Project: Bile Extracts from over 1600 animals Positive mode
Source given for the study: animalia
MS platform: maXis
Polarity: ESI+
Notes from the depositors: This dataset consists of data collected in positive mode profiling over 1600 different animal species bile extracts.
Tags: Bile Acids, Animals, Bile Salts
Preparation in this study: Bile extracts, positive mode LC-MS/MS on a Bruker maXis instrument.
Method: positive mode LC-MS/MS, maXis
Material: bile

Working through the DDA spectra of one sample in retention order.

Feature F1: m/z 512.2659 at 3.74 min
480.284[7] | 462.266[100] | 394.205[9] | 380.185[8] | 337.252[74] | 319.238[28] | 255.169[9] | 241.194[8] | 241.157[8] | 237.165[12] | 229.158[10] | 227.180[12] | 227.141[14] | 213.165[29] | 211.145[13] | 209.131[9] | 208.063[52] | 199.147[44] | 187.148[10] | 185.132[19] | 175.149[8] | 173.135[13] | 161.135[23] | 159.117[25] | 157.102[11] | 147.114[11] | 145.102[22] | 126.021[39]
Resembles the [M+H-H2O]+ spectrum of (((3a,7a,14a)-3,7,14-trihydroxy-24-oxocholan-24-yl)amino)ethanesulfonic acid (CC(CCC(=O)NCCS(=O)(=O)O)C1CCC2(O)C3C(O)CC4CC(O)CCC4(C)C3CCC12C, m/z 498.2884); the precursor differs by +O -H2. That gives C26H42NO7S+. Reads as CH2 oxidized to a carbonyl. The link is tentative.
Peak formulas, by exact mass: 319.238: C24H31+ | 241.194: C18H25+ | 241.157: C17H21O+ | 229.158: C16H21O+ | 227.141: C16H19O+ | 213.165: C13H25S+ | 209.131: C16H17+ | 208.063: C7H14NO4S+ | 199.147: C15H19+ | 187.148: C14H19+ | 185.132: C14H17+ | 175.149: C10H23S+ | 173.135: C10H21S+ | 161.135: C9H21S+ | 159.117: C12H15+ | 157.102: C12H13+ | 145.102: C11H13+ | 126.021: C2H8NO3S+

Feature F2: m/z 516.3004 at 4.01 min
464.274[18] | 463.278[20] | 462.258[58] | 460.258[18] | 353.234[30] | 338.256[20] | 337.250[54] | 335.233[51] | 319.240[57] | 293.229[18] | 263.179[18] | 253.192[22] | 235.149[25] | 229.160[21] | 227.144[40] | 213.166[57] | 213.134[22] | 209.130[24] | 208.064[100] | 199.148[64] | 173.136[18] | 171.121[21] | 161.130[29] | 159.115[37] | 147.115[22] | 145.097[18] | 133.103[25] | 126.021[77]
Composition C26H46NO7S+; not identified further. Likely class: Steroids and steroid derivatives. Estimated probability 0.98.
Peak formulas, by exact mass: 337.250: C24H33O+ | 335.233: C24H31O+ | 319.240: C24H31+ | 253.192: C19H25+ | 229.160: C13H25OS+ | 213.166: C13H25S+ | 209.130: C16H17+ | 208.064: C7H14NO4S+ | 199.148: C15H19+ | 173.136: C10H21S+ | 171.121: C10H19S+ | 159.115: C12H15+ | 147.115: C11H15+ | 133.103: C7H17S+ | 126.021: C2H8NO3S+

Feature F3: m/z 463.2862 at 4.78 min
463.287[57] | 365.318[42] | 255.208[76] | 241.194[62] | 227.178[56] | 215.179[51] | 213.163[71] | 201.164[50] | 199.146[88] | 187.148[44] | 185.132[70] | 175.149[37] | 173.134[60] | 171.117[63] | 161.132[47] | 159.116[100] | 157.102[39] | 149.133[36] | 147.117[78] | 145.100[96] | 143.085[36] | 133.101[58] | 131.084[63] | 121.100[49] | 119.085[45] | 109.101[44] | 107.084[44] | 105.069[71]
Best ion formula, uncertain: C27H43O4S+. Another ion of the same compound would help confirm this. Estimated probability 0.76.
Peak formulas, by exact mass: 463.287: C27H43O4S+ precursor | 365.318: C27H41+ (H2O4S lost) | 255.208: C19H27+ | 241.194: C18H25+ | 227.178: C17H23+ | 215.179: C16H23+ | 213.163: C16H21+ | 201.164: C15H21+ | 199.146: C15H19+ | 187.148: C14H19+ | 185.132: C14H17+ | 175.149: C10H23S+ | 173.134: C10H21S+ | 171.117: C13H15+ | 161.132: C12H17+ | 159.116: C12H15+ | 157.102: C9H17S+ | 149.133: C11H17+ | 147.117: C11H15+ | 145.100: C11H13+ | 143.085: C11H11+ | 133.101: C10H13+ | 131.084: C10H11+ | 121.100: C9H13+ | 119.085: C9H11+ | 109.101: C8H13+ | 107.084: C8H11+ | 105.069: C8H9+

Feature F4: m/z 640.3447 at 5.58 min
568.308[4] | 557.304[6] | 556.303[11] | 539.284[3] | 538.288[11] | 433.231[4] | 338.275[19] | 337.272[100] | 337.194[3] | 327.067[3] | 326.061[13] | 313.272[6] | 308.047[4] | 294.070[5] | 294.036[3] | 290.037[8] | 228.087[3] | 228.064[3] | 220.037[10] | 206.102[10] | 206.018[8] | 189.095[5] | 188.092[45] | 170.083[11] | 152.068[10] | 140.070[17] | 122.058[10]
Likely formula C29H54NO12P ([M+H]+, ion C29H55NO12P+). Likely class: Glycerophospholipids. Estimated probability 0.94.
Peak formulas, by exact mass: 557.304: C25H50O11P+ (C4H5NO lost) | 556.303: C28H47NO8P+ (CH8O4 lost) | 337.272: C21H37O3+ | 313.272: C19H37O3+ | 294.070: C10H17NO7P+ | 206.102: C8H16NO5+ | 188.092: C8H14NO4+ | 140.070: C7H10NO2+
Possible structures for C29H54NO12P [M+H]+ (probability): CCCCCC=CCC=CCCCCCCCC(=O)OCC(O)COP(=O)(O)OCCNCC1(O)OCC(O)C(O)C1O (44%) | CCCCCC=CCC=CCCCCCCCC(=O)OC(CO)COP(=O)(O)OCCNCC1(O)OCC(O)C(O)C1O (27%) | Hexosyl LPE 18:2, CCCCCC=CCC=CCCCCCCCC(=O)OC(CO)COP(=O)(O)OCCNC1OC(CO)C(O)C(O)C1O (6%) | none of these (23%)

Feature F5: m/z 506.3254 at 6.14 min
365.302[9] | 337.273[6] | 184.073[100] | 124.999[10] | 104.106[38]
Composition C25H49NO7P+; not identified further. Likely class: Glycerophospholipids. Estimated probability 0.99.
Peak formulas, by exact mass: 365.302: C23H41O3+ | 337.273: C21H37O3+ | 184.073: C5H15NO4P+ | 124.999: C2H6O4P+ | 104.106: C5H14NO+

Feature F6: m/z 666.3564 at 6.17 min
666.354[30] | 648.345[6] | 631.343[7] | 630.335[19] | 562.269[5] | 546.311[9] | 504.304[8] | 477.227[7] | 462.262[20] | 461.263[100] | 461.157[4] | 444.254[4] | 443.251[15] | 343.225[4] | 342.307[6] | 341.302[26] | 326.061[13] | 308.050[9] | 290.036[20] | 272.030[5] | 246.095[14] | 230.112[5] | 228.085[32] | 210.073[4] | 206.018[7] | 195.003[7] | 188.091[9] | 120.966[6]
Likely formula C29H58NO12P ([M+Na]+, ion C29H58NNaO12P+). Likely class: Glycerophospholipids. Estimated probability 0.94.
Peak formulas, by exact mass: 666.354: C29H58NNaO12P+ precursor | 648.345: C29H56NNaO11P+ (H2O lost) | 562.269: C24H46NNaO10P+ | 546.311: C25H50NNaO8P+ | 504.304: C23H48NNaO7P+ | 443.251: C21H41NaO6P+ | 341.302: C21H41O3+ | 210.073: C8H13NNaO4+ | 206.018: C4H10NNaO5P+ | 188.091: C8H14NO4+
Possible structures for C29H58NO12P [M+Na]+ (probability): CCCCCCCCCCCCCCCCCC(=O)OCC(O)COP(=O)(O)OCCNCC1(O)OCC(O)C(O)C1O (11%) | CCCCCCCCCCCCCCCCCC(=O)OCC(O)COP(=O)(O)OCCNC1OC(CO)C(O)C(O)C1O (in silico) (5%) | CCCCCCCCCCCCCCCCCC(=O)OC(CO)COP(=O)(O)OCCNCC1(O)OCC(O)C(O)C1O (4%) | none of these (80%)

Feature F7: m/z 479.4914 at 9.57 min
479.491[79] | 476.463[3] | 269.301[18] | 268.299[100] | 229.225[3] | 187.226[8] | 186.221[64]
Likely formula C31H62N2O ([M+H]+, ion C31H63N2O+). Estimated probability 0.94.
Peak formulas, by exact mass: 479.491: C31H63N2O+ precursor | 268.299: C18H38N+ | 186.221: C12H28N+
Possible structures for C31H62N2O [M+H]+ (probability): CCCCCCCCC=CCCCCCCCCNC(=O)NCCCCCCCCCCCC (in silico) (18%) | none of these (82%)
